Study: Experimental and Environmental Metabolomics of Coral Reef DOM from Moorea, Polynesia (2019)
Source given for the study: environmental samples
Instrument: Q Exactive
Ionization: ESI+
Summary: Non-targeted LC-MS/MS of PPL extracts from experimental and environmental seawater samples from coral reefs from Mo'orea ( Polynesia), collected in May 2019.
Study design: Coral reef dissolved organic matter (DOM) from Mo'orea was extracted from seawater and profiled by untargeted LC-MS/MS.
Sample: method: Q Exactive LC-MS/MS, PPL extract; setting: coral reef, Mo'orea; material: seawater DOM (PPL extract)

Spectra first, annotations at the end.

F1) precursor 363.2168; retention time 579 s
81.070 | 63 [C6H9+]
93.070 | 59 [C7H9+]
95.086 | 100 [C7H11+]
105.070 | 51 [C8H9+]
107.086 | 63 [C8H11+]
109.101 | 41 [C8H13+]
119.086 | 60 [C9H11+]
121.101 | 62 [C9H13+]
131.086 | 40 [C10H11+]
133.101 | 52 [C10H13+]
145.101 | 49 [C11H13+]
157.101 | 41 [C12H13+]
159.117 | 58 [C12H15+]
278.220 | 70
296.231 | 41
310.246 | 66
345.206 | 45 [C21H29O4+ (loss of H2O)]
363.217 | 69 [C21H31O5+ (precursor)]
F2) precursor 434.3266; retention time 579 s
112.112 | 100 [C7H14N+]
416.317 | 25 [C26H42NO3+ (loss of H2O)]
434.327 | 67 [C26H44NO4+ (precursor)]
F3) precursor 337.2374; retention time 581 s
81.070 | 19 [C6H9+]
85.065 | 13 [C5H9O+]
95.086 | 17 [C7H11+]
107.086 | 19 [C8H11+]
109.101 | 23 [C8H13+]
121.101 | 29 [C9H13+]
123.117 | 33 [C9H15+]
125.096 | 13 [C8H13O+]
133.101 | 12 [C10H13+]
149.096 | 26 [C10H13O+ (loss of C10H20O3)]
151.112 | 100 [C10H15O+ (loss of C10H18O3)]
159.117 | 14 [C12H15+ (loss of C8H18O4)]
173.133 | 13 [C13H17+ (loss of C7H16O4)]
195.102 | 51 [C11H15O3+ (loss of C9H18O)]
273.222 | 15 [C19H29O+ (loss of CH2O2 + H2O)]
289.216 | 14 [C19H29O2+ (loss of CH4O2)]
301.216 | 47 [C20H29O2+ (loss of 2 H2O)]
319.227 | 54 [C20H31O3+ (loss of H2O)]
F4) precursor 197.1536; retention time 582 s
79.054 | 1 [C6H7+ (loss of C6H14O2)]
81.070 | 4 [C6H9+ (loss of C6H12O2)]
83.049 | 3 [C5H7O+ (loss of C7H14O)]
83.086 | 5 [C6H11+ (loss of C6H10O2)]
85.065 | 1 [C5H9O+ (loss of C7H12O)]
95.086 | 12 [C7H11+ (loss of C5H10O2)]
97.101 | 5 [C7H13+ (loss of C5H8O2)]
109.065 | 4 [C7H9O+ (loss of C5H12O)]
109.101 | 5 [C8H13+ (loss of C4H8O2)]
123.080 | 14 [C8H11O+ (loss of C4H10O)]
126.068 | 2
127.075 | 9 [C7H11O2+ (loss of C5H10)]
137.132 | 1 [C10H17+ (loss of C2H4O2)]
141.091 | 5 [C8H13O2+ (loss of C4H8)]
151.148 | 5 [C11H19+ (loss of CH2O2)]
165.070 | 1
179.143 | 1 [C12H19O+ (loss of H2O)]
197.154 | 100 [C12H21O2+ (precursor)]
F5) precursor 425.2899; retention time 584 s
81.070 | 13 [C6H9+]
83.049 | 9 [C5H7O+]
93.070 | 12 [C7H9+]
95.049 | 34 [C6H7O+]
95.086 | 8 [C7H11+]
107.086 | 8 [C8H11+]
109.065 | 10 [C7H9O+]
109.101 | 100 [C8H13+]
121.101 | 10 [C9H13+]
123.117 | 10 [C9H15+]
135.117 | 8 [C10H15+]
137.060 | 7 [C8H9O2+]
151.112 | 9 [C10H15O+]
155.070 | 31 [C8H11O3+]
159.117 | 12 [C12H15+]
177.128 | 5 [C12H17O+]
177.164 | 5 [C13H21+]
193.159 | 13 [C13H21O+]
F6) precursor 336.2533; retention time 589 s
81.070 | 12 [C6H9+]
95.086 | 14 [C7H11+]
109.101 | 18 [C8H13+]
115.075 | 33 [C6H11O2+]
121.101 | 24 [C9H13+]
133.101 | 14 [C10H13+]
135.117 | 11 [C10H15+]
147.117 | 11 [C11H15+ (loss of C9H19NO3)]
157.122 | 13 [C9H17O2+ (loss of C11H17NO)]
187.133 | 39 [C10H19O3+ (loss of C10H15N)]
199.148 | 13
235.169 | 17 [C15H23O2+ (loss of C5H11NO)]
273.185 | 28 [C18H25O2+ (loss of C2H9NO)]
283.206 | 29 [C20H27O+ (loss of 2 H2O + NH3)]
301.180 | 28
301.217 | 99 [C20H29O2+ (loss of H2O + NH3)]
319.191 | 34
319.227 | 100 [C20H31O3+ (loss of NH3)]
F7) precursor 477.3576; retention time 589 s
81.070 | 43 [C6H9+]
83.049 | 32 [C5H7O+]
93.070 | 39 [C7H9+]
95.049 | 26 [C6H7O+]
95.086 | 56 [C7H11+]
105.070 | 43 [C8H9+]
107.086 | 45 [C8H11+]
109.101 | 44 [C8H13+]
119.086 | 63 [C9H11+]
121.101 | 39 [C9H13+]
125.096 | 28 [C8H13O+]
133.101 | 39 [C10H13+]
135.117 | 35 [C10H15+]
145.101 | 28 [C11H13+]
147.117 | 35 [C11H15+]
159.117 | 100 [C12H15+]
175.148 | 39 [C13H19+]
177.127 | 34 [C12H17O+]
F8) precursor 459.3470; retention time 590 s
81.070 | 95 [C6H9+]
93.070 | 79 [C7H9+]
95.049 | 63 [C6H7O+]
95.086 | 99 [C7H11+]
105.070 | 66 [C8H9+]
107.086 | 100 [C8H11+]
109.065 | 47 [C7H9O+]
109.101 | 77 [C8H13+]
119.086 | 90 [C9H11+]
121.101 | 81 [C9H13+]
123.117 | 46 [C9H15+]
131.086 | 47 [C10H11+]
133.101 | 75 [C10H13+]
135.117 | 56 [C10H15+]
145.101 | 63 [C11H13+]
147.117 | 57 [C11H15+]
157.101 | 53 [C12H13+]
159.117 | 90 [C12H15+]
F9) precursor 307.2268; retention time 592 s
81.070 | 62 [C6H9+]
93.070 | 57 [C7H9+]
95.086 | 79 [C7H11+]
105.070 | 44 [C8H9+]
107.086 | 63 [C8H11+]
109.065 | 49 [C7H9O+ (loss of C12H22O2)]
109.101 | 66 [C8H13+ (loss of C11H18O3)]
119.086 | 63 [C9H11+ (loss of C10H20O3)]
121.101 | 76 [C9H13+ (loss of C10H18O3)]
123.117 | 44 [C9H15+ (loss of C10H16O3)]
133.101 | 56 [C10H13+ (loss of C9H18O3)]
145.101 | 58 [C11H13+ (loss of C8H18O3)]
159.117 | 58 [C12H15+ (loss of C7H16O3)]
163.112 | 47 [C11H15O+ (loss of C8H16O2)]
249.149 | 87 [C15H21O3+ (loss of C4H10)]
289.180 | 89
289.217 | 90 [C19H29O2+ (loss of H2O)]
307.228 | 100 [C19H31O3+ (precursor)]
F10) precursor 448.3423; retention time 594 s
107.086 | 5 [C8H11+]
112.112 | 100 [C7H14N+]
412.321 | 11 [C27H42NO2+ (loss of 2 H2O)]
430.332 | 50 [C27H44NO3+ (loss of H2O)]
448.343 | 91 [C27H46NO4+ (precursor)]
F11) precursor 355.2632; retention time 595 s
81.070 | 34 [C6H9+]
99.081 | 46 [C6H11O+]
157.101 | 5 [C12H13+ (loss of C12H22O2)]
159.117 | 5 [C12H15+ (loss of C12H20O2)]
171.117 | 100 [C13H15+ (loss of C11H20O2)]
239.180 | 50 [C18H23+ (loss of C6H12O2)]
251.180 | 39 [C19H23+ (loss of C5H12O2)]
269.190 | 32 [C19H25O+ (loss of C5H10O)]
287.201 | 38 [C19H27O2+ (loss of C5H8)]
337.253 | 6 [C24H33O+ (loss of H2O)]
355.264 | 23 [C24H35O2+ (precursor)]
F12) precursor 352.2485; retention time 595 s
81.070 | 10 [C6H9+]
93.070 | 6 [C7H9+]
95.086 | 13 [C7H11+]
107.085 | 8 [C8H11+]
109.101 | 8 [C8H13+]
119.086 | 6 [C9H11+]
121.101 | 8 [C9H13+]
133.101 | 5 [C10H13+]
149.096 | 6 [C10H13O+]
171.138 | 12 [C10H19O2+ (loss of C10H15NO2)]
215.143 | 16
271.206 | 5 [C19H27O+ (loss of CH7NO3)]
285.185 | 24 [C19H25O2+ (loss of CH9NO2)]
289.216 | 7 [C19H29O2+ (loss of CH5NO2)]
299.201 | 11 [C20H27O2+ (loss of 2 H2O + NH3)]
303.195 | 20 [C19H27O3+ (loss of CH7NO)]
317.211 | 100 [C20H29O3+ (loss of H2O + NH3)]
335.222 | 70 [C20H31O4+ (loss of NH3)]
F13) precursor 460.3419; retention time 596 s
81.070 | 24 [C6H9+]
93.070 | 16 [C7H9+]
95.049 | 17 [C6H7O+]
95.086 | 25 [C7H11+]
98.097 | 100 [C6H12N+]
107.086 | 23 [C8H11+]
109.065 | 13 [C7H9O+]
109.101 | 19 [C8H13+]
119.086 | 22 [C9H11+]
121.101 | 15 [C9H13+]
133.102 | 16 [C10H13+]
149.096 | 15 [C10H13O+]
159.117 | 13 [C12H15+]
210.149 | 30 [C12H20NO2+]
228.161 | 15
236.150 | 16
415.248 | 13
442.332 | 36 [C28H44NO3+ (loss of H2O)]
F14) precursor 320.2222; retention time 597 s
81.070 | 31 [C6H9+]
95.086 | 30 [C7H11+]
107.086 | 21 [C8H11+]
109.065 | 29 [C7H9O+]
109.101 | 29 [C8H13+]
119.085 | 21 [C9H11+]
121.101 | 38 [C9H13+ (loss of C10H17NO3)]
126.091 | 21
133.101 | 25 [C10H13+ (loss of C9H17NO3)]
141.091 | 35 [C8H13O2+ (loss of C11H17NO)]
161.096 | 22 [C11H13O+ (loss of C8H17NO2)]
163.112 | 23 [C11H15O+ (loss of C8H15NO2)]
175.112 | 26 [C12H15O+ (loss of C7H15NO2)]
243.175 | 100 [C17H23O+ (loss of C2H7NO2)]
262.189 | 35
285.186 | 40
302.219 | 38
303.198 | 56
F15) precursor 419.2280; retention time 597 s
95.086 | 4 [C7H11+]
111.008 | 5 [C5H3O3+]
115.075 | 30 [C6H11O2+]
129.018 | 100 [C5H5O4+]
139.003 | 9
157.013 | 18 [C6H5O5+]
185.081 | 47 [C9H13O4+]
384.218 | 9
402.228 | 19
F16) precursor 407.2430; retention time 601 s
81.070 | 7 [C6H9+]
95.086 | 8 [C7H11+]
107.086 | 7 [C8H11+]
119.086 | 8 [C9H11+]
121.065 | 7 [C8H9O+]
133.101 | 7 [C10H13+]
151.112 | 7 [C10H15O+]
157.102 | 7 [C12H13+]
159.117 | 7 [C12H15+]
231.102 | 10 [C14H15O3+ (loss of C9H20O3)]
259.133 | 8 [C16H19O3+ (loss of C7H16O3)]
287.128 | 29
301.180 | 45 [C19H25O3+ (loss of C4H10O3)]
311.201 | 9 [C21H27O2+ (loss of C2H8O4)]
329.212 | 33 [C21H29O3+ (loss of C2H6O3)]
339.196 | 13 [C22H27O3+ (loss of CH8O3)]
357.206 | 100 [C22H29O4+ (loss of CH6O2)]
375.217 | 13 [C22H31O5+ (loss of CH4O)]
F17) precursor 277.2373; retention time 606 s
85.101 | 21 [C6H13+ (loss of C9H20O4)]
89.060 | 100
107.070 | 4 [C4H11O3+ (loss of C11H22O)]
133.086 | 20
151.097 | 28 [C6H15O4+ (loss of C9H18)]
F18) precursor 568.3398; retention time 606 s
86.097 | 22 [C5H12N+]
104.107 | 81 [C5H14NO+]
125.000 | 9 [C2H6O4P+]
184.073 | 100 [C5H15NO4P+]
550.330 | 6 [C30H49NO6P+ (loss of H2O)]
568.340 | 13 [C30H51NO7P+ (precursor)]
F19) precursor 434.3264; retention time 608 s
93.070 | 5 [C7H9+]
112.112 | 100 [C7H14N+]
398.306 | 6 [C26H40NO2+ (loss of 2 H2O)]
416.316 | 31 [C26H42NO3+ (loss of H2O)]
434.327 | 69 [C26H44NO4+ (precursor)]
F20) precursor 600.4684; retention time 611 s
85.101 | 17 [C6H13+]
87.044 | 6 [C4H7O2+]
89.060 | 100 [C4H9O2+]
97.101 | 5 [C7H13+]
117.091 | 8 [C6H13O2+]
133.086 | 55 [C6H13O3+]
177.112 | 14 [C8H17O4+]
257.247 | 6 [C16H33O2+]
301.274 | 4 [C18H37O3+]
583.441 | 6 [C30H63O10+ (loss of NH3)]

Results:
F1 (363.2168): C21H31O5+; most likely C21H30O5 as [M+H]+. No structure assigned.
Ranked candidates for C21H30O5 [M+H]+: COC1C=C(CCC2(C)C(C)CCC3(C)C(C(=O)O)=CCCC32)C(=O)O1 (0.06) | COC1C=C(CCC2(C)C(C(=O)O)CCC3(C)C(C)=CCCC32)C(=O)O1 (0.04) | C=C1CCC2C(C)(CO)C(O)CCC2(C)C1C=CC1=CC(OC)OC1=O (0.03) | not listed (0.87)
F2 (434.3266): The ion is C26H44NO4+. Likely class: Steroids and steroid derivatives.
F3 (337.2374): The ion is C20H33O4+.
F4 (197.1536): C12H21O2+; most likely C12H20O2 as [M+H]+. No structure assigned.
Ranked candidates for C12H20O2 [M+H]+: 3,4,5-Trimethyl-5-pentyl-5H-furan-2-one, CCCCCC1(C)OC(=O)C(C)=C1C (0.09) | 2-hexyl-2,5-dimethylfuran-3-one, CCCCCCC1(C)OC(C)=CC1=O (0.04) | 4-hexyl-5,5-dimethylfuran-2-one, CCCCCCC1=CC(=O)OC1(C)C (0.03) | not listed (0.84)
F5 (425.2899): The ion is C24H41O6+.
F6 (336.2533): The ion is C20H34NO3+.
F7 (477.3576): C29H49O5+; most likely C29H48O5 as [M+H]+. No structure assigned.
F8 (459.3470): The ion is C29H47O4+. Likely class: Prenol lipids.
F9 (307.2268): The ion is C19H31O3+.
Ranked candidates for C19H30O3 [M+H]+: Oxandrolone, CC12COC(=O)CC1CCC1C2CCC2(C)C1CCC2(C)O (0.15) | Xylarinorditerpene H, CC12CCOC1C1=CCC3C(C)(O)C(O)CCC3(C)C1CC2 (0.03) | not listed (0.82)
F10 (448.3423): The ion is C27H46NO4+. Likely class: Steroids and steroid derivatives.
F11 (355.2632): The ion is C24H35O2+.
F12 (352.2485): C20H34NO4+; most likely C20H30O4 as [M+NH4]+. No structure assigned.
F13 (460.3419): Tentative composition C28H46NO4+.
F14 (320.2222): The ion is C19H30NO3+.
F15 (419.2280): C20H35O9+; most likely C20H34O9 as [M+H]+. No structure assigned. Likely class: Carboxylic acids and derivatives.
Ranked candidates for C20H34O9 [M+H]+: CCCCOC(=O)COC(=O)CC(O)(CC(=O)OCCCC)C(=O)OCCCC (0.09) | CCCCOC(=O)COC(=O)C(O)(CC(=O)OCCCC)CC(=O)OCCCC (0.07) | not listed (0.84)
F16 (407.2430): C23H35O6+; most likely C23H34O6 as [M+H]+. No structure assigned.
F17 (277.2373): The ion is C15H33O4+. Likely class: Organooxygen compounds.
F18 (568.3398): Fragments are those of a lysophosphatidylcholine. Mass fits LPC 22:6, C30H50NO7P, as [M+H]+. The chain is known only by its carbons and double bonds.
F19 (434.3264): The ion is C26H44NO4+. Likely class: Steroids and steroid derivatives.
F20 (600.4684): The ion is C30H66NO10+. Likely class: Organooxygen compounds.
